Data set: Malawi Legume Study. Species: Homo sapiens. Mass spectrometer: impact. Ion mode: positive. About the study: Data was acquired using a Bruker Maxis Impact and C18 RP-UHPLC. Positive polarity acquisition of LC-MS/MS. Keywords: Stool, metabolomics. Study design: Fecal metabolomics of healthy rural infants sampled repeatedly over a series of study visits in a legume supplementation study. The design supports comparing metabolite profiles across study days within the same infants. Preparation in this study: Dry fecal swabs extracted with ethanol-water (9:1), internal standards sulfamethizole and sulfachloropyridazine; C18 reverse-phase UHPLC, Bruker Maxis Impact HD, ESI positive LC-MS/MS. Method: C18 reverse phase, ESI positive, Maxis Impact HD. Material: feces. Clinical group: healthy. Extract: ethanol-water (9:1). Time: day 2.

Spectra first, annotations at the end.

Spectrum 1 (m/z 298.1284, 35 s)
	(84.078 m/z, 86)
	(85.036 m/z, 52)
	(104.975 m/z, 48)
	(105.070 m/z, 75) C8H9+
	(121.085 m/z, 48)
	(130.065 m/z, 52) C9H8N+
	(131.059 m/z, 172)
	(132.079 m/z, 64)
	(133.100 m/z, 45)
	(166.085 m/z, 100)
	(199.059 m/z, 51) C9H11O5+ (C5H9NO lost)
	(216.102 m/z, 78) C13H14NO2+ (CH6O4 lost)
	(234.111 m/z, 349)
	(235.111 m/z, 69)
	(262.107 m/z, 251) C14H16NO4+ (2 H2O lost)
	(263.106 m/z, 89)
	(269.135 m/z, 52)
	(276.076 m/z, 51)
	(280.064 m/z, 48)
	(280.118 m/z, 999) C14H18NO5+ (H2O lost)
	(281.121 m/z, 139)
	(298.126 m/z, 124) C14H20NO6+ precursor
Spectrum 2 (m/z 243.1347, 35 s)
	(86.098 m/z, 21)
	(93.069 m/z, 20) C7H9+
	(109.077 m/z, 24) C6H9N2+
	(110.072 m/z, 18)
	(113.040 m/z, 19) C9H5+
	(127.050 m/z, 34) C5H7N2O2+
	(130.851 m/z, 26)
	(131.002 m/z, 26)
	(141.066 m/z, 67) C6H9N2O2+
	(145.044 m/z, 19)
	(151.073 m/z, 23) C4H11N2O4+ (C7H8 lost)
	(151.123 m/z, 62) C9H15N2+ (C2H4O4 lost)
	(153.048 m/z, 22)
	(165.061 m/z, 20)
	(197.128 m/z, 397) C10H17N2O2+ (CH2O2 lost)
	(198.133 m/z, 80)
	(206.140 m/z, 23)
	(211.048 m/z, 22)
	(214.991 m/z, 22)
	(216.008 m/z, 22)
	(225.118 m/z, 24)
	(243.133 m/z, 999) C11H19N2O4+ precursor
Spectrum 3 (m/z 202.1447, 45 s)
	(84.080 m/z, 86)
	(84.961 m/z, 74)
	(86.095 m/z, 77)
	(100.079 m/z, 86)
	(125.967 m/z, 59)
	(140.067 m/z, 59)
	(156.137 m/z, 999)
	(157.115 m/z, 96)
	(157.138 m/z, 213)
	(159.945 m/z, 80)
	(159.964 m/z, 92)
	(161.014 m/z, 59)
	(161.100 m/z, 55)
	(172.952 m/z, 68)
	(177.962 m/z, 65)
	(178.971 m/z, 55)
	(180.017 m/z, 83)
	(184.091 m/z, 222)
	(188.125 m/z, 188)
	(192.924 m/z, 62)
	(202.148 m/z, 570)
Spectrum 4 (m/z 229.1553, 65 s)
	(86.096 m/z, 429) C5H12N+
	(87.086 m/z, 46)
	(87.098 m/z, 41)
	(104.107 m/z, 41) C5H14NO+
	(116.070 m/z, 999) C5H10NO2+
	(117.076 m/z, 44)
	(123.947 m/z, 37)
	(134.939 m/z, 37)
	(144.994 m/z, 44)
	(148.992 m/z, 44)
	(158.994 m/z, 32)
	(159.975 m/z, 92)
	(165.059 m/z, 49)
	(169.913 m/z, 32)
	(170.044 m/z, 32)
	(183.956 m/z, 65)
	(184.125 m/z, 41)
	(193.124 m/z, 43)
	(194.033 m/z, 41)
	(204.967 m/z, 59)
	(224.000 m/z, 67)
	(229.154 m/z, 485) C11H21N2O3+ precursor
Spectrum 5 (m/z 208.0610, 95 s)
	(134.061 m/z, 21)
	(144.043 m/z, 51)
	(162.055 m/z, 999) C9H8NO2+ (CH2O2 lost)
	(163.058 m/z, 85)
	(190.050 m/z, 281) C10H8NO3+ (H2O lost)
	(208.060 m/z, 200) C10H10NO4+ precursor
Spectrum 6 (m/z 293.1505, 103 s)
	(84.081 m/z, 39)
	(102.113 m/z, 22)
	(119.050 m/z, 66) C8H7O+
	(120.054 m/z, 39)
	(130.090 m/z, 22)
	(133.081 m/z, 23)
	(137.054 m/z, 20)
	(147.045 m/z, 999) C9H7O2+
	(147.112 m/z, 103) C6H15N2O2+
	(148.052 m/z, 90)
	(173.096 m/z, 22)
	(230.115 m/z, 88)
	(248.167 m/z, 26)
	(293.149 m/z, 280) C15H21N2O4+ precursor
Spectrum 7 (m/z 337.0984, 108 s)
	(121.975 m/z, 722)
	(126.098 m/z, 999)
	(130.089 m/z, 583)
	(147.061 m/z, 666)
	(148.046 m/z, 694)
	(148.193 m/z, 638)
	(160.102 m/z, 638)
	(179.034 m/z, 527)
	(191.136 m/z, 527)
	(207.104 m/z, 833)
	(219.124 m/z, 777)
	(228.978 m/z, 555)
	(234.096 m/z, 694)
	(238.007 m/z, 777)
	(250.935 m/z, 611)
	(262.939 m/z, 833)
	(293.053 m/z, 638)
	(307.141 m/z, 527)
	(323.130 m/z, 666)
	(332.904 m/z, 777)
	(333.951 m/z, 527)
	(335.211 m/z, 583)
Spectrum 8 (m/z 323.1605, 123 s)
	(116.073 m/z, 103)
	(132.102 m/z, 46) C6H14NO2+
	(145.029 m/z, 212) C9H5O2+
	(146.062 m/z, 50)
	(147.112 m/z, 52)
	(177.055 m/z, 999) C10H9O3+
	(178.055 m/z, 91)
	(181.101 m/z, 93) C14H13+
	(185.097 m/z, 72) C13H13O+
	(200.126 m/z, 69)
	(209.138 m/z, 43)
	(249.122 m/z, 44)
	(257.092 m/z, 97) C14H13N2O3+ (C2H10O2 lost)
	(260.130 m/z, 77) C15H18NO3+ (CH5NO2 lost)
	(260.200 m/z, 53)
	(267.998 m/z, 55)
	(303.101 m/z, 43)
	(304.059 m/z, 53)
	(313.666 m/z, 49)
	(321.147 m/z, 68)
	(321.248 m/z, 53)
	(323.161 m/z, 332) C16H23N2O5+ precursor
Spectrum 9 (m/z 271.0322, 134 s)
	(92.050 m/z, 113) C6H6N+ from *c1ccc(N)cc1
	(108.045 m/z, 170) C6H6NO+
	(116.028 m/z, 47) C3H6N3S+
	(156.011 m/z, 999) C6H6NO2S+ from *S(=O)(=O)c1ccc(N)cc1
	(157.015 m/z, 68)
	(158.009 m/z, 29) C6H8NS2+
	(271.032 m/z, 473) C9H11N4O2S2+ precursor
Spectrum 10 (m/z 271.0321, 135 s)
	(92.050 m/z, 114) C6H6N+ from *c1ccc(N)cc1
	(108.044 m/z, 150) C6H6NO+
	(116.028 m/z, 38) C3H6N3S+
	(156.012 m/z, 999) C6H6NO2S+ from *S(=O)(=O)c1ccc(N)cc1
	(157.014 m/z, 70)
	(158.006 m/z, 24)
	(271.032 m/z, 495) C9H11N4O2S2+ precursor
Spectrum 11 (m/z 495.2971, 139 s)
	(112.113 m/z, 13) C7H14N+
	(129.138 m/z, 23) C7H17N2+
	(155.117 m/z, 18)
	(169.133 m/z, 11) C9H17N2O+
	(204.104 m/z, 11) C12H14NO2+
	(211.077 m/z, 13) C14H11O2+
	(213.093 m/z, 16) C14H13O2+
	(225.092 m/z, 101) C15H13O2+
	(226.094 m/z, 17)
	(253.084 m/z, 25) C14H11N3O2+•
	(271.093 m/z, 16)
	(275.177 m/z, 11) C16H23N2O2+
	(350.176 m/z, 31) C22H24NO3+
	(367.200 m/z, 10)
	(421.212 m/z, 35) C25H29N2O4+ (C3H10N2 lost)
	(452.252 m/z, 14)
	(466.268 m/z, 94) C27H36N3O4+ (CH3N lost)
	(467.274 m/z, 17)
	(478.269 m/z, 29) C28H36N3O4+ (NH3 lost)
	(479.273 m/z, 19)
	(493.213 m/z, 13)
	(495.296 m/z, 999) C28H39N4O4+ precursor
Spectrum 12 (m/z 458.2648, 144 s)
	(107.050 m/z, 14) C7H7O+
	(123.045 m/z, 43) C7H7O2+
	(146.052 m/z, 14)
	(165.059 m/z, 22)
	(166.057 m/z, 24)
	(205.133 m/z, 33)
	(206.117 m/z, 178) C12H16NO2+
	(207.121 m/z, 25)
	(221.132 m/z, 26) C17H17+
	(222.113 m/z, 216) C12H16NO3+
	(276.209 m/z, 19) C16H26N3O+
	(277.191 m/z, 17) C16H25N2O2+
	(292.198 m/z, 34)
	(293.186 m/z, 17) C16H25N2O3+
	(294.225 m/z, 32) C21H28N+
	(310.210 m/z, 24)
	(357.087 m/z, 14)
	(405.247 m/z, 14)
	(441.241 m/z, 27) C25H33N2O5+ (NH3 lost)
	(456.221 m/z, 20)
	(456.247 m/z, 28)
	(458.265 m/z, 999) C25H36N3O5+ precursor
Spectrum 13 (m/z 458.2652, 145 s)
	(123.043 m/z, 40) C5H5N3O+•
	(129.143 m/z, 10)
	(149.062 m/z, 11)
	(165.054 m/z, 23) C9H9O3+
	(205.135 m/z, 42) C12H17N2O+
	(206.119 m/z, 176) C12H16NO2+
	(207.118 m/z, 23) C16H15+
	(221.130 m/z, 48) C12H17N2O2+
	(222.112 m/z, 144) C12H16NO3+
	(223.117 m/z, 20)
	(223.145 m/z, 16) C12H19N2O2+
	(276.208 m/z, 15) C16H26N3O+
	(277.191 m/z, 20) C16H25N2O2+
	(292.200 m/z, 21)
	(293.187 m/z, 22) C16H25N2O3+
	(294.216 m/z, 13)
	(309.108 m/z, 10)
	(310.218 m/z, 20) C21H28NO+
	(387.193 m/z, 15) C21H27N2O5+ (C4H9N lost)
	(441.242 m/z, 40) C25H33N2O5+ (NH3 lost)
	(442.238 m/z, 14) C24H32N3O5+ (CH4 lost)
	(458.266 m/z, 999)
Spectrum 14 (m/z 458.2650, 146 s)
	(123.044 m/z, 60) C7H7O2+
	(149.060 m/z, 20) C9H9O2+
	(165.056 m/z, 49) C9H9O3+
	(205.133 m/z, 47) C12H17N2O+
	(206.118 m/z, 230) C12H16NO2+
	(207.121 m/z, 42)
	(220.135 m/z, 22) C13H18NO2+
	(221.130 m/z, 33) C12H17N2O2+
	(222.114 m/z, 181) C12H16NO3+
	(223.115 m/z, 30)
	(223.144 m/z, 24) C12H19N2O2+
	(236.130 m/z, 25) C13H18NO3+
	(271.056 m/z, 15)
	(276.208 m/z, 52) C16H26N3O+
	(277.209 m/z, 17)
	(292.197 m/z, 31)
	(293.186 m/z, 29) C16H25N2O3+
	(294.222 m/z, 28) C21H28N+
	(310.216 m/z, 21) C21H28NO+
	(439.185 m/z, 26)
	(441.247 m/z, 25)
	(458.265 m/z, 999) C25H36N3O5+ precursor
Spectrum 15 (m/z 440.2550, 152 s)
	(119.049 m/z, 67) C8H7O+
	(131.090 m/z, 33)
	(139.087 m/z, 34) C7H11N2O+
	(140.072 m/z, 37) C7H10NO2+
	(147.046 m/z, 147)
	(149.061 m/z, 43) C9H9O2+
	(155.111 m/z, 36)
	(178.062 m/z, 30) C8H8N3O2+
	(182.076 m/z, 37)
	(206.084 m/z, 39)
	(206.117 m/z, 514) C12H16NO2+
	(211.081 m/z, 32)
	(222.122 m/z, 38)
	(223.148 m/z, 52) C17H19+
	(277.194 m/z, 119) C16H25N2O2+
	(278.193 m/z, 43) C20H24N+
	(294.219 m/z, 405) C16H28N3O2+
	(295.217 m/z, 42) C20H27N2+
	(298.283 m/z, 30)
	(410.780 m/z, 33)
	(423.233 m/z, 45)
	(440.255 m/z, 999) C25H34N3O4+ precursor
Spectrum 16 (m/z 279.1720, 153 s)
	(84.045 m/z, 60) C4H6NO+
	(86.095 m/z, 164)
	(95.049 m/z, 96) C6H7O+
	(103.051 m/z, 60) C3H7N2O2+
	(104.059 m/z, 83)
	(120.081 m/z, 999) C8H10N+
	(121.091 m/z, 111)
	(130.063 m/z, 60)
	(133.030 m/z, 49) C8H5O2+
	(159.009 m/z, 62)
	(174.121 m/z, 62)
	(176.074 m/z, 62)
	(211.074 m/z, 55)
	(215.025 m/z, 96)
	(217.020 m/z, 64)
	(226.018 m/z, 51)
	(234.150 m/z, 62) C14H20NO2+ (CH3NO lost)
	(236.130 m/z, 53) C13H18NO3+ (C2H5N lost)
	(237.047 m/z, 68)
	(238.108 m/z, 72)
	(238.956 m/z, 64)
	(274.116 m/z, 57)
Spectrum 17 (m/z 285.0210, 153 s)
	(92.049 m/z, 136) C6H6N+ from *c1ccc(N)cc1
	(93.051 m/z, 21)
	(108.045 m/z, 163) C6H6NO+
	(130.016 m/z, 45) C4H5ClN3+ from *Nc1ccc(Cl)nn1
	(156.011 m/z, 999) C6H6NO2S+ from *S(=O)(=O)c1ccc(N)cc1
	(157.014 m/z, 64)
	(285.021 m/z, 449) C10H10ClN4O2S+ precursor
Spectrum 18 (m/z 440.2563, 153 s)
	(107.049 m/z, 44)
	(119.049 m/z, 24) C8H7O+
	(147.043 m/z, 214) C7H5N3O+•
	(149.056 m/z, 33) C4H9N2O4+
	(205.134 m/z, 153) C12H17N2O+
	(206.118 m/z, 999) C12H16NO2+
	(207.121 m/z, 124)
	(220.136 m/z, 31)
	(223.146 m/z, 80) C12H19N2O2+
	(276.205 m/z, 49)
	(277.192 m/z, 249) C16H25N2O2+
	(294.218 m/z, 357) C16H28N3O2+
	(295.220 m/z, 90)
	(425.242 m/z, 64)
	(440.253 m/z, 733) C25H34N3O4+ precursor
Spectrum 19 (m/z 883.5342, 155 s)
	(205.135 m/z, 47) C12H17N2O+
	(206.117 m/z, 236) C12H16NO2+
	(207.123 m/z, 33)
	(220.134 m/z, 23)
	(276.207 m/z, 24)
	(277.192 m/z, 25)
	(294.218 m/z, 60) C16H28N3O2+
	(425.244 m/z, 51)
	(442.270 m/z, 999)
	(443.272 m/z, 309)
	(444.277 m/z, 31)
Spectrum 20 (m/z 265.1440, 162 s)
	(93.070 m/z, 30) C7H9+
	(95.049 m/z, 32) C6H7O+
	(111.044 m/z, 115) C6H7O2+
	(121.064 m/z, 31) C8H9O+
	(131.085 m/z, 43) C10H11+
	(137.061 m/z, 32) C8H9O2+
	(144.093 m/z, 29) C11H12+•
	(145.101 m/z, 35) C11H13+
	(147.084 m/z, 46)
	(153.076 m/z, 29)
	(155.090 m/z, 33)
	(155.106 m/z, 41) C9H15O2+
	(158.074 m/z, 51) C11H10O+•
	(159.081 m/z, 88) C11H11O+
	(159.117 m/z, 65) C12H15+
	(161.097 m/z, 34) C11H13O+
	(172.086 m/z, 31)
	(175.074 m/z, 76)
	(187.112 m/z, 68) C13H15O+ (C2H6O3 lost)
	(193.088 m/z, 216) C11H13O3+ (C4H8O lost)
	(247.134 m/z, 103) C15H19O3+ (H2O lost)
	(265.143 m/z, 999) C15H21O4+ precursor

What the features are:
1 (298.1284): Ion formula probably C14H20NO6+.
2 (243.1347): Likely formula C11H18N2O4 ([M+H]+, ion C11H19N2O4+). Likely class: Carboxylic acids and derivatives.
Candidates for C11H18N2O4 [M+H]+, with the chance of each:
Pyroglutamylleucine, CC(C)CC(NC(=O)C1CCC(=O)N1)C(=O)O (21%)
PyroglutamylIsoleucine, CCC(C)C(NC(=O)C1CCC(=O)N1)C(=O)O (4%)
not listed (75%)
3 (202.1447): Unassigned.
4 (229.1553): Likely formula C11H20N2O3 ([M+H]+, ion C11H21N2O3+). Likely class: Carboxylic acids and derivatives.
Candidates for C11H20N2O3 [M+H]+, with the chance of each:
H-Ile-Pro-OH, CCC(C)C(N)C(=O)N1CCCC1C(=O)O (33%)
Leucylproline, CC(C)CC(N)C(=O)N1CCCC1C(=O)O (8%)
not listed (59%)
5 (208.0610): Composition C10H10NO4+; not identified further.
6 (293.1505): Likely formula C15H20N2O4 ([M+H]+, ion C15H21N2O4+). Likely class: Cinnamic acids and derivatives.
Candidates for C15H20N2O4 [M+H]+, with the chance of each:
NC(CCCCNC(=O)C=Cc1ccc(O)cc1)C(=O)O (in silico) (25%)
not listed (75%)
7 (337.0984): No annotation.
8 (323.1605): Likely formula C16H22N2O5 ([M+H]+, ion C16H23N2O5+).
9 (271.0322): [M+H]+, C9H10N4O2S2, Cc1nnc(NS(=O)(=O)c2ccc(N)cc2)s1, sulfamethizole [level 2]
10 (271.0321): Level 2: sulfamethizole | C9H10N4O2S2 | [M+H]+ | Cc1nnc(NS(=O)(=O)c2ccc(N)cc2)s1. Belongs to Benzene and substituted derivatives.
11 (495.2971): Likely formula C28H38N4O4 ([M+H]+, ion C28H39N4O4+).
Candidates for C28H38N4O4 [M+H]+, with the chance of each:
O=C1CC2NCCCNCCCCN(CCCN1)C(=O)CCc1ccc(O)c(c1)Oc1ccc2cc1 (in silico) (8%)
O=C1CC2NCCCNCCCCN(CCCN1)C(=O)C(Cc1ccc(O)cc1)c1cc2ccc1O (in silico) (3%)
not listed (89%)
12 (458.2648): Likely formula C25H35N3O5 ([M+H]+, ion C25H36N3O5+). Likely class: Phenols.
13 (458.2652): Likely formula C25H35N3O5 ([M+H]+, ion C25H36N3O5+). Likely class: Phenols.
14 (458.2650): Likely formula C25H35N3O5 ([M+H]+, ion C25H36N3O5+). Likely class: Phenols.
15 (440.2550): Likely formula C25H33N3O4 ([M+H]+, ion C25H34N3O4+). Likely class: Cinnamic acids and derivatives.
Candidates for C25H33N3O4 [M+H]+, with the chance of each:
NCCCCN(CCCNC(=O)CCc1ccc(O)cc1)C(=O)C=Cc1ccc(O)cc1 (in silico) (13%)
O=C(C=Cc1ccc(O)cc1)NCCCCNCCCNC(=O)CCc1ccc(O)cc1 (in silico) (9%)
not listed (78%)
16 (279.1720): Likely formula C15H22N2O3 ([M+H]+, ion C15H23N2O3+). Likely class: Carboxylic acids and derivatives.
Candidates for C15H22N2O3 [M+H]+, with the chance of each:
H-Phe-Leu-OH, CC(C)CC(NC(=O)C(N)Cc1ccccc1)C(=O)O (20%)
not listed (80%)
17 (285.0210): Level 2: Sulfachloropyridazine | C10H9ClN4O2S | [M+H]+ | Nc1ccc(S(=O)(=O)Nc2ccc(Cl)nn2)cc1 Stereochemistry is not determined.
18 (440.2563): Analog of Dicoumaroyl Spermidine (O=C(C=Cc1ccc(O)cc1)NCCCCNCCCNC(=O)C=Cc1ccc(O)cc1); mass difference +2.0157, +H2. Ion C25H34N3O4+, neutral C25H33N3O4. Treat the relationship as a lead only.
19 (883.5342): Composition C50H71N6O8+; not identified further.
20 (265.1440): Composition C15H21O4+; not identified further.
